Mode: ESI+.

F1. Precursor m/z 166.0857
strong (>30%): 103.054 [C8H7+]
medium (5-30%): 77.041 91.055 [C7H7+] 104.056 118.062 119.070 120.080 [C8H10N+]
weak (<5%): 102.048
-> C9H11NO2, [M+H]+: Phenylalanine or an isomer (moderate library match). NC(Cc1ccccc1)C(=O)O. Retention 0.7 min.

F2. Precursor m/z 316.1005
strong (>30%): 136.039 [C7H6NO2+]
medium (5-30%): 97.029 [C5H5O2+] 108.045 [C6H6NO+] 121.029 [C7H5O2+] 137.040 148.039 [C8H6NO2+] 154.048 [C7H8NO3+] 160.038 [C9H6NO2+] 178.048 [C9H8NO3+] 190.049 [C10H8NO3+]
-> C13H18NO8+; most likely C13H17NO8 as [M+H]+. No structure assigned. Estimated probability 0.98. Retention 1.0 min.
Ranked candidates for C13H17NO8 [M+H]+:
- O=C(O)c1cc(NC2OC(CO)C(O)C(O)C2O)ccc1O: 18%
- O=C(O)c1cccc(O)c1NC1OC(CO)C(O)C(O)C1O (in silico): 4%
- not listed: 78%

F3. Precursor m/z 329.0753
strong (>30%): 249.063 [C15H9N2O2+] 265.059 [C15H9N2O3+] 293.054 [C16H9N2O4+] 311.065 [C16H11N2O5+]
medium (5-30%): 193.077 [C13H9N2+] 221.073 237.066 [C14H9N2O2+] 267.072 283.073 294.056
-> C16H13N2O6+; most likely C16H12N2O6 as [M+H]+. No structure assigned. Estimated probability 0.94. Retention 2.8 min.
Ranked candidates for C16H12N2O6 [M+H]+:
- Actinocin, Cc1c2oc3c(C)ccc(C(=O)O)c3nc-2c(C(=O)O)c(N)c1=O: 11%
- not listed: 89%

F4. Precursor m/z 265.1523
strong (>30%): 103.054 [C8H7+] 120.080 [C8H10N+]
medium (5-30%): 91.056 93.071 104.058 110.070 121.086 130.048 [C5H8NO3+] 166.084 [C9H12NO2+] 194.043
-> C14H21N2O3+; most likely C14H20N2O3 as [M+H]+. No structure assigned. Class: Carboxylic acids and derivatives. Estimated probability 0.92. Retention 2.8 min.

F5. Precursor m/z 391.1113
strong (>30%): 136.039 [C7H6NO2+] 178.049 [C9H8NO3+] 196.060 [C9H10NO4+]
medium (5-30%): 108.044 [C6H6NO+] 179.052 197.063
weak (<5%): 137.041 152.070
-> Ion formula C18H19N2O8+; adduct and structure open. Estimated probability 1.00. Retention 2.9 min.

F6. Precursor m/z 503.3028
strong (>30%): 89.060 [C4H9O2+] 133.085 [C6H13O3+]
medium (5-30%): 87.045 177.111 [C8H17O4+]
weak (<5%): 131.070 [C6H11O3+] 134.088
-> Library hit: undecaethylene glycol; C22H46O12; [M+H]+; OCCOCCOCCOCCOCCOCCOCCOCCOCCOCCOCCO. Retention 3.4 min.

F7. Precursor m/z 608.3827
strong (>30%): 89.060 [C4H9O2+] 133.085 [C6H13O3+] 177.111 [C8H17O4+]
medium (5-30%): 87.045 [C4H7O2+] 131.069 134.089 221.137 [C10H21O5+] 591.354 [C26H55O14+] 608.380 [C26H58NO14+ (precursor)]
weak (<5%): 592.359
-> Tentative: HO-PEG13-OH (C26H54O14, [M+NH4]+), OCCOCCOCCOCCOCCOCCOCCOCCOCCOCCOCCOCCOCCO, or a close isomer. Retention 3.5 min.

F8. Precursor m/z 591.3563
strong (>30%): 133.085 [C6H13O3+] 177.111 [C8H17O4+]
medium (5-30%): 89.060 [C4H9O2+] 131.067 175.097 [C8H15O4+]
weak (<5%): 87.044 [C4H7O2+] 117.087 178.113 221.138 [C10H21O5+] 591.351 [C26H55O14+ (precursor)]
-> Level 3: C26H54O14 | [M+H]+ | HO-PEG13-OH or isomer | OCCOCCOCCOCCOCCOCCOCCOCCOCCOCCOCCOCCOCCO Co-elutes with F7, which gives this ion as a fragment: possibly formed in the source. Retention 3.5 min.

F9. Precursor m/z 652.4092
strong (>30%): 89.060 [C4H9O2+] 133.086 [C6H13O3+] 177.112 [C8H17O4+]
medium (5-30%): 87.044 [C4H7O2+] 134.089 175.096 [C8H15O4+] 221.138 [C10H21O5+] 635.385 [C28H59O15+]
weak (<5%): 131.070 [C6H11O3+] 178.115
-> C28H58O15, [M+NH4]+: HO-PEG14-OH or an isomer (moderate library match). C(COCCO)OCCOCCOCCOCCOCCOCCOCCOCCOCCOCCOCCOCCO. Retention 3.6 min.

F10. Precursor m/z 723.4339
strong (>30%): 133.086 [C6H13O3+] 177.112 [C8H17O4+]
medium (5-30%): 89.058 [C4H9O2+] 131.071 134.092 175.096 [C8H15O4+] 185.162 221.135 309.195 524.219
-> [M+H]+ of C32H66O17: HO-PEG16-OH, OCCOCCOCCOCCOCCOCCOCCOCCOCCOCCOCCOCCOCCOCCOCCOCCO. Class: Organooxygen compounds. Estimated probability 0.98. Retention 3.8 min.
Ranked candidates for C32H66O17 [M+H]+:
- HO-PEG16-OH, OCCOCCOCCOCCOCCOCCOCCOCCOCCOCCOCCOCCOCCOCCOCCOCCO: 98%
- not listed: 2%

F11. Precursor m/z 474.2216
strong (>30%): 299.100 [C16H15N2O4+] 317.111 [C16H17N2O5+]
medium (5-30%): 124.075 [C7H10NO+] 138.089 [C8H12NO+] 281.090 [C16H13N2O3+] 300.104 318.113
weak (<5%): 182.082 335.121
-> Ion formula C24H32N3O7+; adduct and structure open. Estimated probability 0.96. Retention 3.8 min.

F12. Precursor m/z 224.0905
strong (>30%): 108.044 [C6H6NO+] 136.040 [C7H6NO2+]
medium (5-30%): 80.050 [C5H6N+] 81.053 92.049 [C6H6N+] 109.028 [C6H5O2+] 109.050 137.045
weak (<5%): 154.050 [C7H8NO3+] 178.084 [C10H12NO2+]
-> C11H14NO4+; most likely C11H13NO4 as [M+H]+. No structure assigned. Estimated probability 0.96. Retention 3.8 min.
Ranked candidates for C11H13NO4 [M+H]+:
- 5-(butanoylamino)-2-hydroxybenzoic acid, CCCC(=O)Nc1ccc(O)c(C(=O)O)c1: 48%
- 2-hydroxy-5-(2-methylpropanoylamino)benzoic acid, CC(C)C(=O)Nc1ccc(O)c(C(=O)O)c1: 6%
- not listed: 46%

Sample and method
Listed for the study as a whole: Homo sapiens, Bacteria
MS platform: Orbitrap Fusion
Preparation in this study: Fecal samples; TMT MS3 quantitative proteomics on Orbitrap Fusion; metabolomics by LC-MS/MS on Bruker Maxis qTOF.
Study design: Fecal samples from patients with ulcerative colitis of varying endoscopic severity were profiled by metabolomics and TMT metaproteomics. The design compares severity groups (UC 1 to 5) based on clinical endoscopic scores.
Project: UC Severity Multiomics MSV000082094
MassIVE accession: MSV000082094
